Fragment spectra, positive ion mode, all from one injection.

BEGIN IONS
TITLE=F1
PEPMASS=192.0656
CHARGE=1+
89.034 19
91.055 48 C7H7+
94.063 18
104.047 41
105.042 22
105.070 30
115.054 19
116.049 64 C8H6N+ (C2H4O3 lost)
117.059 26
118.063 82
128.048 635 C9H6N+ (CH2O2 + H2O lost)
129.051 55
130.043 26
131.046 20
132.043 242 C8H6NO+ (C2H4O2 lost)
144.046 120
145.049 23
146.060 999 C9H8NO+ (CH2O2 lost)
147.061 89
147.093 30
148.090 18
173.070 24
177.056 18
END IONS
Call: Ion formula C10H10NO3+; adduct and structure open. This ion alone may not settle the call. (p = 0.98). Retention time: 2.5 min.

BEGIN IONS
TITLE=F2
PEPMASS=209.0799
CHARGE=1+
91.054 280 C7H7+
102.045 107 C8H6+•
103.054 66 C8H7+
105.043 45
105.070 146 C8H9+
106.040 59
107.050 45
115.054 207 C9H7+ (C2H6O4 lost)
117.068 62
119.059 64
120.056 57
121.064 367 C8H9O+ (C3H4O3 lost)
122.067 50
130.040 112 C9H6O+•
131.048 312 C9H7O+ (C2H6O3 lost)
132.056 128 C9H8O+•
134.036 67
135.079 82
145.065 273 C10H9O+ (CH2O2 + H2O lost)
147.044 275 C9H7O2+ (C2H6O2 lost)
148.050 169
160.051 114 C10H8O2+•
161.057 50
163.074 190 C10H11O2+ (CH2O2 lost)
173.060 93
176.046 999 C10H8O3+•
177.049 64
191.070 251 C11H11O3+ (H2O lost)
END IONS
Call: Likely formula C11H12O4 ([M+H]+, ion C11H13O4+). (p = 0.98). Retention time: 1.3 min.

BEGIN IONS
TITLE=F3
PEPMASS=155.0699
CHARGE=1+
65.039 13 C5H5+ (C3H6O3 lost)
71.050 11
77.039 76 C6H5+ (C2H6O3 lost)
78.046 22
79.055 129 C6H7+ (C2H4O3 lost)
80.058 11
81.070 155 C6H9+ (C2H2O3 lost)
82.074 12
83.013 184 C4H3O2+ (C4H8O lost)
83.050 10
85.028 34 C4H5O2+ (C4H6O lost)
91.054 100 C7H7+ (CH2O2 + H2O lost)
94.041 28 C6H6O+•
95.049 45 C6H7O+ (C2H4O2 lost)
99.044 24 C5H7O2+ (C3H4O lost)
99.082 9
101.022 40 C4H5O3+ (C4H6 lost)
105.044 87
109.064 196 C7H9O+ (CH2O2 lost)
110.066 10
111.043 26 C6H7O2+ (C2H4O lost)
112.050 38
127.074 34
137.060 89 C8H9O2+ (H2O lost)
140.046 263 C7H8O3+•
141.050 20
153.055 12
155.070 999 C8H11O3+ precursor
END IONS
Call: Likely formula C8H10O3 ([M+H]+, ion C8H11O3+). (p = 0.85). Retention time: 2.6 min.
Possible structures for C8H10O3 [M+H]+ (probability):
- Terrein, CCCC1CC(=O)C(=O)C1=O, p=6%
- Marilactone, CCc1cc(O)c(C)c(=O)o1, p=4%
- not listed, p=90%

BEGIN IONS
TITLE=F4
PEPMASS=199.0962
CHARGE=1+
69.034 258 C4H5O+
83.013 319 C4H3O2+
83.048 68 C5H7O+
91.053 98 C7H7+
93.070 117 C7H9+
95.049 143 C6H7O+
97.028 101 C5H5O2+
97.064 79 C6H9O+
100.021 120
105.044 82
111.044 588 C6H7O2+ (C4H8O2 lost)
111.080 76 C7H11O+ (C3H4O3 lost)
112.052 75
125.023 999 C6H5O3+ (C4H10O lost)
126.001 61
126.027 54
139.039 53 C7H7O3+ (C3H8O lost)
139.075 318 C8H11O2+ (C2H4O2 lost)
140.046 344 C7H8O3+•
141.054 261 C7H9O3+ (C3H6O lost)
142.058 63
153.092 110
154.031 188
155.070 75 C8H11O3+ (C2H4O lost)
172.041 52
181.086 603 C10H13O3+ (H2O lost)
182.027 58
182.090 65
END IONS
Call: Ion formula C10H15O4+; adduct and structure open. (p = 1.00). Retention time: 2.6 min.

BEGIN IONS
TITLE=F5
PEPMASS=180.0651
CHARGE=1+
77.038 157 C6H5+
93.057 195 C6H7N+•
94.065 739 C6H8N+ (C3H2O3 lost)
95.071 116
103.054 142 C8H7+ (CH3NO3 lost)
104.045 94
105.044 296
105.070 104 C8H9+ (CHNO3 lost)
106.064 170
115.053 527
116.049 136 C8H6N+ (CH2O2 + H2O lost)
117.057 898 C8H7N+•
118.064 86 C8H8N+ (CH2O3 lost)
120.044 112 C7H6NO+ (C2H4O2 lost)
120.081 202
123.082 242
130.064 128
131.070 93
132.044 999 C8H6NO+ (CH4O2 lost)
132.081 693
133.048 255
133.083 200
140.047 126
142.064 297
143.067 193
160.076 237
161.077 87
174.987 115
END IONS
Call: Likely formula C9H9NO3 ([M+H]+, ion C9H10NO3+). (p = 0.94). Retention time: 2.1 min.
Possible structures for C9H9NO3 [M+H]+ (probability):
- 4-Acetamidobenzoic acid, CC(=O)Nc1ccc(C(=O)O)cc1, p=16%
- not listed, p=84%

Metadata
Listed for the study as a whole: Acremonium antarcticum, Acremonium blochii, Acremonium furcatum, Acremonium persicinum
MS platform: impact HD
Preparation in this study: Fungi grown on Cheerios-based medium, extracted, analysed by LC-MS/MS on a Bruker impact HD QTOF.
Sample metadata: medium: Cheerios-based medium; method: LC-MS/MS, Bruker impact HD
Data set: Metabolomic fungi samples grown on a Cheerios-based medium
